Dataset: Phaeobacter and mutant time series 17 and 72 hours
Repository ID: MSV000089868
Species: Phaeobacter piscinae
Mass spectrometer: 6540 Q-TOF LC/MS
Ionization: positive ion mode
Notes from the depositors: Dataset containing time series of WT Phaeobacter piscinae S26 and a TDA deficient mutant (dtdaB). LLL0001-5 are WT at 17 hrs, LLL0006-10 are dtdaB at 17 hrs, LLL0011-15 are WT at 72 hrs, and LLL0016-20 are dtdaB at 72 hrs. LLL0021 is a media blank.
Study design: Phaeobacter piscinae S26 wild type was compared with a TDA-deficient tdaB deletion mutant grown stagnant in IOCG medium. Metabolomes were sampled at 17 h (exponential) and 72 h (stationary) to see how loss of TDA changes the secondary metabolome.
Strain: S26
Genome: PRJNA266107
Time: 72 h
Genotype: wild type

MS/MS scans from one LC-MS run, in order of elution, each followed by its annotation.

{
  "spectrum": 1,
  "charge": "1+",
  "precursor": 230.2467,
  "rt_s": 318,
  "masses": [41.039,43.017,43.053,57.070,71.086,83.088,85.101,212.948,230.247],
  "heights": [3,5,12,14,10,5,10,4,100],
  "label": ["C3H5+","C2H3O+","C3H7+","C4H9+","C5H11+","","C6H13+","","precursor"]
}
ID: The ion is C14H32NO+.

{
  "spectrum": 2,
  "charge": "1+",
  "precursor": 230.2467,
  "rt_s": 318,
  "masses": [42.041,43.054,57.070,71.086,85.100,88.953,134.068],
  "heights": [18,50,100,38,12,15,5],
  "label": ["","C3H7+","C4H9+","C5H11+","C6H13+","",""]
}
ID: The ion is C14H32NO+.

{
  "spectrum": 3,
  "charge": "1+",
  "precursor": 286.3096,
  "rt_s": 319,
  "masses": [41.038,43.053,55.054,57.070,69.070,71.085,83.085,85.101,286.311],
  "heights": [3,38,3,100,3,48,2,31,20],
  "label": ["","C3H7+","","C4H9+","","C5H11+","","C6H13+","precursor"]
}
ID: The ion is C18H40NO+.

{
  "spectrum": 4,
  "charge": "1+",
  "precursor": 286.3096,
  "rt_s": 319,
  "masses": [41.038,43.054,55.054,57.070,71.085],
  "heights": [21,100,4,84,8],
  "label": ["C3H5+","C3H7+","","C4H9+","C5H11+"]
}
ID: The ion is C18H40NO+.

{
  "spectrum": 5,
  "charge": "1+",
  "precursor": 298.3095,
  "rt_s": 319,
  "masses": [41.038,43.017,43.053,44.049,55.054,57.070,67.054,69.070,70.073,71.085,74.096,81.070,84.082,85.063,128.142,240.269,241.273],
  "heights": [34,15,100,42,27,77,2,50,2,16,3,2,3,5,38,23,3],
  "label": ["C3H5+","C2H3O+","C3H7+","C2H6N+","C4H7+","C4H9+","","C5H9+","","C5H11+","","","","","C8H18N+","C16H34N+ loss of C3H6O",""]
}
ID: Likely formula C19H39NO ([M+H]+, ion C19H40NO+).

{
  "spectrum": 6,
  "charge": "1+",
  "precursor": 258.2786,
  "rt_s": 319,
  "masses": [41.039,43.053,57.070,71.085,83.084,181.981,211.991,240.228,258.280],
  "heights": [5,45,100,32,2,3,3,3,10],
  "label": ["C3H5+","C3H7+","C4H9+","C5H11+","","","","","precursor"]
}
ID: The ion is C16H36NO+.

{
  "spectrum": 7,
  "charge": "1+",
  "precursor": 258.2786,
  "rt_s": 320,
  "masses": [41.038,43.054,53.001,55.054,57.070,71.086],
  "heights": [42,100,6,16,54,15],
  "label": ["C3H5+","C3H7+","","C4H7+","C4H9+","C5H11+"]
}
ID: The ion is C16H36NO+.

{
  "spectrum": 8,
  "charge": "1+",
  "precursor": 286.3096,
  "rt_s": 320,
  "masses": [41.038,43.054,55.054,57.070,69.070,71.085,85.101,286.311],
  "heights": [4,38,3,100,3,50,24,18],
  "label": ["","C3H7+","","C4H9+","","C5H11+","C6H13+","precursor"]
}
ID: The ion is C18H40NO+.

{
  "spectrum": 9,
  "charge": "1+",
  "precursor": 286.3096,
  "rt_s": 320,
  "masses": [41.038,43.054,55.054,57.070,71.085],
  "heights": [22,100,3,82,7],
  "label": ["C3H5+","C3H7+","","C4H9+","C5H11+"]
}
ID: The ion is C18H40NO+.

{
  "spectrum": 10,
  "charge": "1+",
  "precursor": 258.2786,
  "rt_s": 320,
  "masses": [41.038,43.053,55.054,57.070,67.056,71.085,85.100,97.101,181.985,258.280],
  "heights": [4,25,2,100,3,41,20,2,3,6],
  "label": ["C3H5+","C3H7+","","C4H9+","","C5H11+","C6H13+","","","precursor"]
}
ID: The ion is C16H36NO+.

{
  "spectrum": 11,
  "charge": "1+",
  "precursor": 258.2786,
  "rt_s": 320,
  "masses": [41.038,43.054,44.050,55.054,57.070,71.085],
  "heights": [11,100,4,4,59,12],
  "label": ["C3H5+","C3H7+","C2H6N+","C4H7+","C4H9+","C5H11+"]
}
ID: The ion is C16H36NO+.

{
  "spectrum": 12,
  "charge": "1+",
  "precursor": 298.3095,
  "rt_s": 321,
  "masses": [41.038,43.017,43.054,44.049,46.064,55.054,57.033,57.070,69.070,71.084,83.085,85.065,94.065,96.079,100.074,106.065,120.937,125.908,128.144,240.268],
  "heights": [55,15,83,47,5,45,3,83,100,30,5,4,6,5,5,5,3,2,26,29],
  "label": ["C3H5+","C2H3O+","C3H7+","C2H6N+","","C4H7+","","C4H9+","C5H9+","C5H11+","C6H11+","C5H9O+","","","","","","","C8H18N+","C16H34N+ loss of C3H6O"]
}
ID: Likely formula C19H39NO ([M+H]+, ion C19H40NO+).

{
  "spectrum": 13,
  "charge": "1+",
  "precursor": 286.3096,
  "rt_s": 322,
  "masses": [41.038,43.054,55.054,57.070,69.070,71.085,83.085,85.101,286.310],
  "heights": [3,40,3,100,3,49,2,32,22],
  "label": ["","C3H7+","","C4H9+","","C5H11+","","C6H13+","precursor"]
}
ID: The ion is C18H40NO+.

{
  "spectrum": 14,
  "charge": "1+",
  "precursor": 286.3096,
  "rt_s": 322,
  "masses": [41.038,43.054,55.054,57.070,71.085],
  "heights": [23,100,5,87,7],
  "label": ["C3H5+","C3H7+","C4H7+","C4H9+","C5H11+"]
}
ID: The ion is C18H40NO+.

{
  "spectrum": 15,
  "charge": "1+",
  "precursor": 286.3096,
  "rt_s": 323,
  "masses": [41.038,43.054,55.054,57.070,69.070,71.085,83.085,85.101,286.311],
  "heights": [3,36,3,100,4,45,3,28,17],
  "label": ["","C3H7+","","C4H9+","","C5H11+","","C6H13+","precursor"]
}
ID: The ion is C18H40NO+.

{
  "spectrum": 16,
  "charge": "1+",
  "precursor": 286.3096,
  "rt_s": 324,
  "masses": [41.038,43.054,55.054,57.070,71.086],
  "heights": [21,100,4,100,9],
  "label": ["C3H5+","C3H7+","C4H7+","C4H9+","C5H11+"]
}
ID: The ion is C18H40NO+.

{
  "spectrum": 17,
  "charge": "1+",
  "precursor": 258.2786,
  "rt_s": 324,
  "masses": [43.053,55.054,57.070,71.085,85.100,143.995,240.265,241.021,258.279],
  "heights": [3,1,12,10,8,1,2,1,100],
  "label": ["C3H7+","C4H7+","C4H9+","C5H11+","C6H13+","","","","precursor"]
}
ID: The ion is C16H36NO+.

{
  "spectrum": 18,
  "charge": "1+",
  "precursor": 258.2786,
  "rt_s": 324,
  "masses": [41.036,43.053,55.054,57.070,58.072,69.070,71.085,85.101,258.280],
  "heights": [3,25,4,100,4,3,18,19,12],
  "label": ["","C3H7+","C4H7+","C4H9+","","","C5H11+","C6H13+","precursor"]
}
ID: The ion is C16H36NO+.

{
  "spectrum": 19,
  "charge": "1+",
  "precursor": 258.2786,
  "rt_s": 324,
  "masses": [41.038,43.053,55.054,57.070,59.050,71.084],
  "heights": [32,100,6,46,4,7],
  "label": ["C3H5+","C3H7+","C4H7+","C4H9+","C3H7O+",""]
}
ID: The ion is C16H36NO+.

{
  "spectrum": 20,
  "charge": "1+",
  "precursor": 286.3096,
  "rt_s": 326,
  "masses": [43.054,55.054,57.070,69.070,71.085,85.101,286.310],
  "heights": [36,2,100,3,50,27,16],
  "label": ["C3H7+","","C4H9+","","C5H11+","C6H13+","precursor"]
}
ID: The ion is C18H40NO+.

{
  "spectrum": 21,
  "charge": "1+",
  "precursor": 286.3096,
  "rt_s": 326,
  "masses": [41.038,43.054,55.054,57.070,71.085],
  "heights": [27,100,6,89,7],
  "label": ["C3H5+","C3H7+","C4H7+","C4H9+","C5H11+"]
}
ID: The ion is C18H40NO+.

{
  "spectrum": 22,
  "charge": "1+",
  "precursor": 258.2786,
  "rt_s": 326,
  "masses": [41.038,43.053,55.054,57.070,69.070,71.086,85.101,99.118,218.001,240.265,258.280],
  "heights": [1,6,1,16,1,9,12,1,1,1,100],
  "label": ["C3H5+","C3H7+","C4H7+","C4H9+","C5H9+","C5H11+","C6H13+","C7H15+","","","precursor"]
}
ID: The ion is C16H36NO+.
